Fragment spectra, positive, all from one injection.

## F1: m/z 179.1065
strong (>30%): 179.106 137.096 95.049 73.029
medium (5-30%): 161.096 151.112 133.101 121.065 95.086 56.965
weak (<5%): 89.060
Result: Composition C11H15O2+; not identified further. (p = 1.00). Observed at 2.8 min.
Peaks:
- m/z 73.029 C3H5O2+
- m/z 95.049 C6H7O+ (loss of C5H8O)
- m/z 95.086 C7H11+ (loss of C4H4O2)
- m/z 121.065 C8H9O+ (loss of C3H6O)
- m/z 133.101 C10H13+ (loss of CH2O2)
- m/z 137.096 C9H13O+ (loss of C2H2O)
- m/z 151.112 C10H15O+ (loss of CO)
- m/z 161.096 C11H13O+ (loss of H2O)
- m/z 179.106 C11H15O2+ precursor

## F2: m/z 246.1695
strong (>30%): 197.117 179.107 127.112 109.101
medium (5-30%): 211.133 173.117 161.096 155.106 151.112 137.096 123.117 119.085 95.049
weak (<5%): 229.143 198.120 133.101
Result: Composition C12H24NO4+; not identified further. Class: Keto acids and derivatives. (p = 1.00). Observed at 2.8 min.
Peaks:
- m/z 95.049 C6H7O+
- m/z 109.101 C8H13+
- m/z 119.085 C9H11+
- m/z 123.117 C9H15+
- m/z 127.112 C8H15O+
- m/z 133.101 C10H13+
- m/z 137.096 C9H13O+
- m/z 151.112 C10H15O+ (loss of C2H9NO3)
- m/z 155.106 C9H15O2+ (loss of C3H9NO2)
- m/z 161.096 C11H13O+ (loss of CH11NO3)
- m/z 173.117 C9H17O3+ (loss of C3H7NO)
- m/z 179.107 C11H15O2+ (loss of CH9NO2)
- m/z 197.117 C11H17O3+ (loss of CH7NO)
- m/z 211.133 C12H19O3+ (loss of H2O + NH3)
- m/z 229.143 C12H21O4+ (loss of NH3)

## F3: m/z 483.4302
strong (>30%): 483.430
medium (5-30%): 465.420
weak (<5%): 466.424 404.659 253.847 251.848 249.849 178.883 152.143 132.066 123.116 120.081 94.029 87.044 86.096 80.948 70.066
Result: Composition C32H55N2O+; not identified further. (p = 0.97). Observed at 2.8 min.
Chance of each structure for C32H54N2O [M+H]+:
- arenosclerin A, OC1C=CC=CCCCCCCC2CN3CCC=CCCCCCCC4CC(CN(C1)C4)C2CC3, p=9%
- arenosclerin E, OC1C=CC=CC=CCCC2CN3CCCCCCCCCCCCC4CC(CN(C1)C4)C2CC3, p=6%
- not listed, p=85%
Peaks:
- m/z 70.066 C4H8N+
- m/z 86.096 C5H12N+
- m/z 94.029 C5H4NO+
- m/z 120.081 C8H10N+
- m/z 123.116 C9H15+
- m/z 152.143 C10H18N+
- m/z 465.420 C32H53N2+ (loss of H2O)
- m/z 483.430 C32H55N2O+ precursor

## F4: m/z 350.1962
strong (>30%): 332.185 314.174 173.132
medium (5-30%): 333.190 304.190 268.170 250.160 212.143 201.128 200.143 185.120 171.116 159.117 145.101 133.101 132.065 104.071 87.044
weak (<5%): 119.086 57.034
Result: Likely formula C19H27NO5 ([M+H]+, ion C19H28NO5+). (p = 0.84). Observed at 2.9 min.
Peaks:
- m/z 57.034 C3H5O+
- m/z 87.044 C4H7O2+
- m/z 104.071 C4H10NO2+
- m/z 119.086 C9H11+
- m/z 132.065 C5H10NO3+
- m/z 133.101 C10H13+
- m/z 145.101 C11H13+
- m/z 159.117 C12H15+
- m/z 171.116 C13H15+
- m/z 173.132 C13H17+
- m/z 185.120 C13H15N+•
- m/z 200.143 C14H18N+
- m/z 201.128 C14H17O+
- m/z 212.143 C15H18N+
- m/z 250.160 C18H20N+
- m/z 268.170 C18H22NO+ (loss of CH6O4)
- m/z 304.190 C18H26NO3+ (loss of CH2O2)
- m/z 314.174 C19H24NO3+ (loss of 2 H2O)
- m/z 332.185 C19H26NO4+ (loss of H2O)

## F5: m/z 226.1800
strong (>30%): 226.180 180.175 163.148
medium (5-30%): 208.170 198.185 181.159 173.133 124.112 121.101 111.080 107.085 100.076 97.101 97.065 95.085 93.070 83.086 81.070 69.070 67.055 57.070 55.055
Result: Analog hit: FA 13:1;O2 | [M+H-H2O]+ | delta -0.9840 | +HN -O. That gives C13H24NO2+. Suggests O replaced by NH (such as acid to amide). The link is tentative. Observed at 3.0 min.
Peaks:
- m/z 55.055 C4H7+
- m/z 57.070 C4H9+
- m/z 67.055 C5H7+
- m/z 69.070 C5H9+
- m/z 81.070 C6H9+
- m/z 83.086 C6H11+
- m/z 93.070 C7H9+
- m/z 95.085 C7H11+
- m/z 97.065 C6H9O+
- m/z 97.101 C7H13+
- m/z 100.076 C5H10NO+
- m/z 107.085 C8H11+
- m/z 111.080 C7H11O+
- m/z 121.101 C9H13+
- m/z 124.112 C8H14N+
- m/z 163.148 C12H19+ (loss of CH5NO2)
- m/z 180.175 C12H22N+ (loss of CH2O2)
- m/z 181.159 C12H21O+ (loss of CH3NO)
- m/z 226.180 C13H24NO2+ precursor

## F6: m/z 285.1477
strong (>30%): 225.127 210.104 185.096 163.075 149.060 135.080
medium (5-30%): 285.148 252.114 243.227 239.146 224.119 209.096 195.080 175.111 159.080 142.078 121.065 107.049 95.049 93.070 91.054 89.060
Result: Composition C18H21O3+; not identified further. (p = 1.00). Observed at 3.1 min.
Peaks:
- m/z 91.054 C7H7+
- m/z 93.070 C7H9+
- m/z 95.049 C6H7O+
- m/z 107.049 C7H7O+
- m/z 121.065 C8H9O+
- m/z 135.080 C9H11O+
- m/z 142.078 C11H10+•
- m/z 149.060 C9H9O2+
- m/z 159.080 C11H11O+
- m/z 163.075 C10H11O2+
- m/z 175.111 C12H15O+
- m/z 185.096 C13H13O+
- m/z 195.080 C14H11O+ (loss of C4H10O2)
- m/z 209.096 C15H13O+ (loss of C3H8O2)
- m/z 210.104 C15H14O+•
- m/z 224.119 C16H16O+•
- m/z 225.127 C16H17O+ (loss of C2H4O2)
- m/z 252.114 C17H16O2+•
- m/z 285.148 C18H21O3+ precursor

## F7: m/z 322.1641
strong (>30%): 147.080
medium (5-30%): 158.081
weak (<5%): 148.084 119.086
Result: Best ion formula, uncertain: C17H24NO5+. (p = 0.68). Observed at 3.1 min.
Peaks:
- m/z 119.086 C9H11+
- m/z 147.080 C10H11O+
- m/z 158.081 C7H12NO3+

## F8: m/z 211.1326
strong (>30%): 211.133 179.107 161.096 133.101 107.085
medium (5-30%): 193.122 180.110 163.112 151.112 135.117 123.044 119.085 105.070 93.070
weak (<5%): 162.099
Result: Level 3: related to the [M+H]+ ion of Loliolide, CC1(C)CC(O)CC2(C)OC(=O)C=C12, with +CH2 (+14.0157 Da). Ion C12H19O3+, neutral C12H18O3. Probably one more CH2 (methylated form or homolog); the site is not known. Treat the relationship as a lead only. Observed at 3.1 min.
Peaks:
- m/z 93.070 C7H9+
- m/z 105.070 C8H9+
- m/z 107.085 C8H11+
- m/z 119.085 C9H11+ (loss of C3H8O3)
- m/z 123.044 C7H7O2+ (loss of C5H12O)
- m/z 133.101 C10H13+ (loss of C2H6O3)
- m/z 135.117 C10H15+ (loss of C2H4O3)
- m/z 151.112 C10H15O+ (loss of C2H4O2)
- m/z 161.096 C11H13O+ (loss of CH6O2)
- m/z 179.107 C11H15O2+ (loss of CH4O)
- m/z 193.122 C12H17O2+ (loss of H2O)
- m/z 211.133 C12H19O3+ precursor

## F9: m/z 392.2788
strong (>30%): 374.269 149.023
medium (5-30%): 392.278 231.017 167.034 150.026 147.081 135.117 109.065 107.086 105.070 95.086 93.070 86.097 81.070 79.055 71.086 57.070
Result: Composition C23H38NO4+; not identified further. (p = 0.93). Observed at 3.1 min.
Peaks:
- m/z 57.070 C4H9+
- m/z 71.086 C5H11+
- m/z 79.055 C6H7+
- m/z 81.070 C6H9+
- m/z 86.097 C5H12N+
- m/z 93.070 C7H9+
- m/z 95.086 C7H11+
- m/z 105.070 C8H9+
- m/z 107.086 C8H11+
- m/z 109.065 C7H9O+
- m/z 135.117 C10H15+
- m/z 147.081 C10H11O+
- m/z 149.023 C8H5O3+
- m/z 167.034 C8H7O4+
- m/z 374.269 C23H36NO3+ (loss of H2O)
- m/z 392.278 C23H38NO4+ precursor

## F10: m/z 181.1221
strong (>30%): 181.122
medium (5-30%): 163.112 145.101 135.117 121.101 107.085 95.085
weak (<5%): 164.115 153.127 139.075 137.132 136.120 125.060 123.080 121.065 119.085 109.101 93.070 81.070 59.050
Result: Putatively Dihydroactinidiolide (C11H16O2, [M+H]+): CC1(C)CCCC2(C)OC(=O)C=C12. (Organoheterocyclic compounds > Benzofurans). Observed at 3.2 min.
Peaks:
- m/z 59.050 C3H7O+
- m/z 81.070 C6H9+
- m/z 93.070 C7H9+ (loss of C4H8O2)
- m/z 95.085 C7H11+ (loss of C4H6O2)
- m/z 107.085 C8H11+ (loss of C3H6O2)
- m/z 109.101 C8H13+ (loss of C3H4O2)
- m/z 119.085 C9H11+ (loss of C2H6O2)
- m/z 121.065 C8H9O+ (loss of C3H8O)
- m/z 121.101 C9H13+ (loss of C2H4O2)
- m/z 123.080 C8H11O+ (loss of C3H6O)
- m/z 125.060 C7H9O2+ (loss of C4H8)
- m/z 135.117 C10H15+ (loss of CH2O2)
- m/z 137.132 C10H17+ (loss of CO2)
- m/z 139.075 C8H11O2+ (loss of C3H6)
- m/z 145.101 C11H13+ (loss of 2 H2O)
- m/z 153.127 C10H17O+ (loss of CO)
- m/z 163.112 C11H15O+ (loss of H2O)
- m/z 181.122 C11H17O2+ precursor

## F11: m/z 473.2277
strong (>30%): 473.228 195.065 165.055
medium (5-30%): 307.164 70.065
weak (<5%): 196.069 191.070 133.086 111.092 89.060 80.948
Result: Composition C25H33N2O7+; not identified further. (p = 0.95). Observed at 3.2 min.
Peaks:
- m/z 70.065 C4H8N+
- m/z 111.092 C6H11N2+
- m/z 165.055 C9H9O3+
- m/z 191.070 C11H11O3+
- m/z 195.065 C10H11O4+
- m/z 307.164 C16H23N2O4+
- m/z 473.228 C25H33N2O7+ precursor

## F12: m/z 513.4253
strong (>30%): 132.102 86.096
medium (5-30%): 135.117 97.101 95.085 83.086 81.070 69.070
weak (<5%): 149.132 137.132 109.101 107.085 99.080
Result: Composition C29H57N2O5+; not identified further. Class: Carboxylic acids and derivatives. (p = 0.94). Observed at 3.2 min.
Peaks:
- m/z 69.070 C5H9+
- m/z 81.070 C6H9+
- m/z 83.086 C6H11+
- m/z 86.096 C5H12N+
- m/z 95.085 C7H11+
- m/z 97.101 C7H13+
- m/z 99.080 C6H11O+
- m/z 107.085 C8H11+
- m/z 109.101 C8H13+
- m/z 132.102 C6H14NO2+
- m/z 135.117 C10H15+
- m/z 137.132 C10H17+
- m/z 149.132 C11H17+

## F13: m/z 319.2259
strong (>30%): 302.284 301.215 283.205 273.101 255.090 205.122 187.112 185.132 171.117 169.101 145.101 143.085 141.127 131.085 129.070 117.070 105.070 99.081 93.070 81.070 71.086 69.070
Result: Composition C20H31O3+; not identified further. (p = 1.00). Observed at 3.3 min.
Peaks:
- m/z 69.070 C5H9+
- m/z 71.086 C5H11+
- m/z 81.070 C6H9+
- m/z 93.070 C7H9+
- m/z 99.081 C6H11O+
- m/z 105.070 C8H9+
- m/z 117.070 C9H9+
- m/z 129.070 C10H9+
- m/z 131.085 C10H11+
- m/z 141.127 C9H17O+
- m/z 143.085 C11H11+
- m/z 145.101 C11H13+
- m/z 169.101 C13H13+
- m/z 171.117 C13H15+
- m/z 185.132 C14H17+
- m/z 187.112 C13H15O+
- m/z 205.122 C13H17O2+
- m/z 283.205 C20H27O+ (loss of 2 H2O)
- m/z 301.215 C20H29O2+ (loss of H2O)

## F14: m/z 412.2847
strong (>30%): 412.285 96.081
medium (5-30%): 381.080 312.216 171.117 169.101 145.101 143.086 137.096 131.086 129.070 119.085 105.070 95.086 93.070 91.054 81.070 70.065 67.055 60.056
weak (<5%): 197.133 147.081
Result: Composition C26H38NO3+; not identified further. (p = 1.00). Observed at 3.3 min.
Peaks:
- m/z 67.055 C5H7+
- m/z 70.065 C4H8N+
- m/z 81.070 C6H9+
- m/z 91.054 C7H7+
- m/z 93.070 C7H9+
- m/z 95.086 C7H11+
- m/z 96.081 C6H10N+
- m/z 105.070 C8H9+
- m/z 119.085 C9H11+
- m/z 129.070 C10H9+
- m/z 131.086 C10H11+
- m/z 137.096 C9H13O+
- m/z 143.086 C11H11+
- m/z 145.101 C11H13+
- m/z 147.081 C10H11O+
- m/z 169.101 C13H13+
- m/z 171.117 C13H15+
- m/z 197.133 C15H17+
- m/z 412.285 C26H38NO3+ precursor

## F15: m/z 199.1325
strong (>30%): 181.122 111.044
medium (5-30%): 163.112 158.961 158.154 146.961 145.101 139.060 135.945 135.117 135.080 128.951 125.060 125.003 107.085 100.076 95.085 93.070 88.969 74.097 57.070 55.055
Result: Composition C11H19O3+; not identified further. (p = 1.00). Observed at 3.3 min.
Peaks:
- m/z 55.055 C4H7+
- m/z 57.070 C4H9+
- m/z 93.070 C7H9+
- m/z 95.085 C7H11+
- m/z 107.085 C8H11+ (loss of C3H8O3)
- m/z 111.044 C6H7O2+ (loss of C5H12O)
- m/z 125.060 C7H9O2+ (loss of C4H10O)
- m/z 135.080 C9H11O+ (loss of C2H8O2)
- m/z 135.117 C10H15+ (loss of CH2O2 + H2O)
- m/z 145.101 C11H13+ (loss of 3 H2O)
- m/z 163.112 C11H15O+ (loss of 2 H2O)
- m/z 181.122 C11H17O2+ (loss of H2O)

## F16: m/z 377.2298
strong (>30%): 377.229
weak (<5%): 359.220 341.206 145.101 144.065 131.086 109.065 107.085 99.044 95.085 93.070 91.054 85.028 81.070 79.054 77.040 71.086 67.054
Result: Likely formula C20H34O5 ([M+Na]+, ion C20H34NaO5+). Class: Prenol lipids. (p = 1.00). Observed at 3.3 min.
Chance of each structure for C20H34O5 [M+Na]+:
- dinoprost, CCCCCC(O)C=CC1C(O)CC(O)C1CC=CCCCC(=O)O, p=30%
- C=C1CC2OC(C3C(C(C)C)CC(O)C(C)(O)C23)C(C)(O)CCC1O, p=12%
- 6-beta-Prostaglandin I1, CCCCCC(O)C=CC1C(O)CC2OC(CCCCC(=O)O)CC21, p=5%
- not listed, p=53%
Peaks:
- m/z 67.054 C5H7+
- m/z 71.086 C5H11+
- m/z 79.054 C6H7+
- m/z 81.070 C6H9+
- m/z 85.028 C4H5O2+
- m/z 91.054 C7H7+
- m/z 93.070 C7H9+
- m/z 95.085 C7H11+
- m/z 99.044 C5H7O2+
- m/z 107.085 C8H11+
- m/z 109.065 C7H9O+
- m/z 131.086 C10H11+
- m/z 145.101 C11H13+
- m/z 359.220 C20H32NaO4+ (loss of H2O)
- m/z 377.229 C20H34NaO5+ precursor

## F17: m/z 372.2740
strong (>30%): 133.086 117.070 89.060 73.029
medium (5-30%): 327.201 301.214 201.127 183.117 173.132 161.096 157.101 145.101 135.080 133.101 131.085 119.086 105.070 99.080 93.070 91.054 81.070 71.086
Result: Likely formula C20H34O5 ([M+NH4]+, ion C20H38NO5+). (p = 0.91). Observed at 3.3 min.
Peaks:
- m/z 71.086 C5H11+
- m/z 73.029 C3H5O2+
- m/z 81.070 C6H9+
- m/z 91.054 C7H7+
- m/z 93.070 C7H9+
- m/z 99.080 C6H11O+
- m/z 105.070 C8H9+
- m/z 117.070 C9H9+
- m/z 119.086 C9H11+
- m/z 131.085 C10H11+
- m/z 133.101 C10H13+
- m/z 135.080 C9H11O+
- m/z 145.101 C11H13+
- m/z 157.101 C12H13+
- m/z 161.096 C11H13O+
- m/z 173.132 C13H17+
- m/z 183.117 C14H15+
- m/z 201.127 C14H17O+

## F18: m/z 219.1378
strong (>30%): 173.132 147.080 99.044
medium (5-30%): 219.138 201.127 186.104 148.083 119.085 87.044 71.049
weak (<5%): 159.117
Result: Composition C14H19O2+; not identified further. (p = 1.00). Observed at 3.4 min.
Peaks:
- m/z 71.049 C4H7O+
- m/z 87.044 C4H7O2+
- m/z 99.044 C5H7O2+
- m/z 119.085 C9H11+
- m/z 147.080 C10H11O+ (loss of C4H8O)
- m/z 159.117 C12H15+ (loss of C2H4O2)
- m/z 173.132 C13H17+ (loss of CH2O2)
- m/z 201.127 C14H17O+ (loss of H2O)
- m/z 219.138 C14H19O2+ precursor

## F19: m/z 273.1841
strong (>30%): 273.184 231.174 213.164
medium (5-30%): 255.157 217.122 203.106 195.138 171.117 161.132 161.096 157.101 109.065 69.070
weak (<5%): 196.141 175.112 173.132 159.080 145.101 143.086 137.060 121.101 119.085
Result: Composition C18H25O2+; not identified further. (p = 1.00). Observed at 3.4 min.
Peaks:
- m/z 69.070 C5H9+
- m/z 109.065 C7H9O+
- m/z 119.085 C9H11+
- m/z 121.101 C9H13+
- m/z 137.060 C8H9O2+
- m/z 143.086 C11H11+
- m/z 145.101 C11H13+
- m/z 157.101 C12H13+
- m/z 159.080 C11H11O+
- m/z 161.096 C11H13O+
- m/z 161.132 C12H17+
- m/z 171.117 C13H15+
- m/z 173.132 C13H17+
- m/z 175.112 C12H15O+ (loss of C6H10O)
- m/z 195.138 C12H19O2+ (loss of C6H6)
- m/z 203.106 C13H15O2+ (loss of C5H10)
- m/z 213.164 C16H21+ (loss of C2H4O2)
- m/z 217.122 C14H17O2+ (loss of C4H8)
- m/z 231.174 C16H23O+ (loss of C2H2O)
- m/z 273.184 C18H25O2+ precursor

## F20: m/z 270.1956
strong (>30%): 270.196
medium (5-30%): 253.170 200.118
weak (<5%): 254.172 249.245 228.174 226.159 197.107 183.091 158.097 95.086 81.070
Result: Likely formula C17H23N3 ([M+H]+, ion C17H24N3+). (p = 0.92). Observed at 3.4 min.
Peaks:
- m/z 81.070 C6H9+
- m/z 95.086 C7H11+
- m/z 158.097 C11H12N+
- m/z 183.091 C12H11N2+ (loss of C5H13N)
- m/z 197.107 C13H13N2+ (loss of C4H11N)
- m/z 200.118 C12H14N3+ (loss of C5H10)
- m/z 226.159 C16H20N+ (loss of CH4N2)
- m/z 228.174 C16H22N+ (loss of CH2N2)
- m/z 253.170 C17H21N2+ (loss of NH3)
- m/z 270.196 C17H24N3+ precursor

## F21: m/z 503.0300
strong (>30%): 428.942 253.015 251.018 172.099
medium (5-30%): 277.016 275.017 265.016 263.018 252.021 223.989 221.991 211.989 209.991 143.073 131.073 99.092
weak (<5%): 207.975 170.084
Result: Not annotated. Observed at 3.4 min.

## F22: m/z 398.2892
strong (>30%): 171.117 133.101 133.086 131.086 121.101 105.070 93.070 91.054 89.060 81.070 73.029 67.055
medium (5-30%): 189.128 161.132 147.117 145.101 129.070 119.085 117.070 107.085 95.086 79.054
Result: Composition C22H40NO5+; not identified further. (p = 1.00). Observed at 3.4 min.
Peaks:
- m/z 67.055 C5H7+
- m/z 73.029 C3H5O2+
- m/z 79.054 C6H7+
- m/z 81.070 C6H9+
- m/z 91.054 C7H7+
- m/z 93.070 C7H9+
- m/z 95.086 C7H11+
- m/z 105.070 C8H9+
- m/z 107.085 C8H11+
- m/z 117.070 C9H9+
- m/z 119.085 C9H11+
- m/z 121.101 C9H13+
- m/z 129.070 C10H9+
- m/z 131.086 C10H11+
- m/z 133.101 C10H13+
- m/z 145.101 C11H13+
- m/z 147.117 C11H15+
- m/z 161.132 C12H17+
- m/z 171.117 C13H15+
- m/z 189.128 C13H17O+

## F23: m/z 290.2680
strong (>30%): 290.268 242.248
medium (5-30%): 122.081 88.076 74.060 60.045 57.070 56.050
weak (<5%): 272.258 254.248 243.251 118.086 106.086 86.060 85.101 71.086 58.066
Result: Composition C16H36NO3+; not identified further. Class: Organonitrogen compounds. (p = 0.98). Observed at 3.5 min.
Peaks:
- m/z 56.050 C3H6N+
- m/z 57.070 C4H9+
- m/z 58.066 C3H8N+
- m/z 60.045 C2H6NO+
- m/z 71.086 C5H11+
- m/z 74.060 C3H8NO+
- m/z 85.101 C6H13+
- m/z 86.060 C4H8NO+
- m/z 88.076 C4H10NO+
- m/z 106.086 C4H12NO2+
- m/z 118.086 C5H12NO2+
- m/z 122.081 C4H12NO3+
- m/z 242.248 C15H32NO+ (loss of CH4O2)
- m/z 254.248 C16H32NO+ (loss of 2 H2O)
- m/z 272.258 C16H34NO2+ (loss of H2O)
- m/z 290.268 C16H36NO3+ precursor

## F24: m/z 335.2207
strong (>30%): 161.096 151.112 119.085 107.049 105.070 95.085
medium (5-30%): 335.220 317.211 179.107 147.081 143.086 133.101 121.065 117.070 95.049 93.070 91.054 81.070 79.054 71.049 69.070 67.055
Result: Composition C20H31O4+; not identified further. (p = 1.00). Observed at 3.5 min.
Peaks:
- m/z 67.055 C5H7+
- m/z 69.070 C5H9+
- m/z 71.049 C4H7O+
- m/z 79.054 C6H7+
- m/z 81.070 C6H9+
- m/z 91.054 C7H7+
- m/z 93.070 C7H9+
- m/z 95.049 C6H7O+
- m/z 95.085 C7H11+
- m/z 105.070 C8H9+
- m/z 107.049 C7H7O+
- m/z 117.070 C9H9+
- m/z 119.085 C9H11+
- m/z 121.065 C8H9O+
- m/z 133.101 C10H13+
- m/z 143.086 C11H11+
- m/z 147.081 C10H11O+
- m/z 151.112 C10H15O+
- m/z 161.096 C11H13O+
- m/z 179.107 C11H15O2+
- m/z 317.211 C20H29O3+ (loss of H2O)
- m/z 335.220 C20H31O4+ precursor

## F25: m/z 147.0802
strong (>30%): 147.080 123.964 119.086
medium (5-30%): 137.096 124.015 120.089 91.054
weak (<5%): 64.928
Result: Composition C10H11O+; not identified further. (p = 1.00). Observed at 3.6 min.
Chance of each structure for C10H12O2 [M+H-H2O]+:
- 4-Isopropylbenzoic acid, CC(C)c1ccc(C(=O)O)cc1, p=5%
- Thymoquinone, CC1=CC(=O)C(C(C)C)=CC1=O, p=3%
- 2,4,6-trimethylbenzoic acid, Cc1cc(C)c(C(=O)O)c(C)c1, p=3%
- not listed, p=89%
Peaks:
- m/z 91.054 C7H7+ (loss of C3H4O)
- m/z 119.086 C9H11+ (loss of CO)
- m/z 147.080 C10H11O+ precursor

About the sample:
Source given for the study: environmental samples
Mass spectrometer: Q Exactive
Preparation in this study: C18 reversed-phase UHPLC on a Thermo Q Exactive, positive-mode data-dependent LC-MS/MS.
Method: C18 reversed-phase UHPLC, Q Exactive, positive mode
Study: EMP 500 Metabolomics
MassIVE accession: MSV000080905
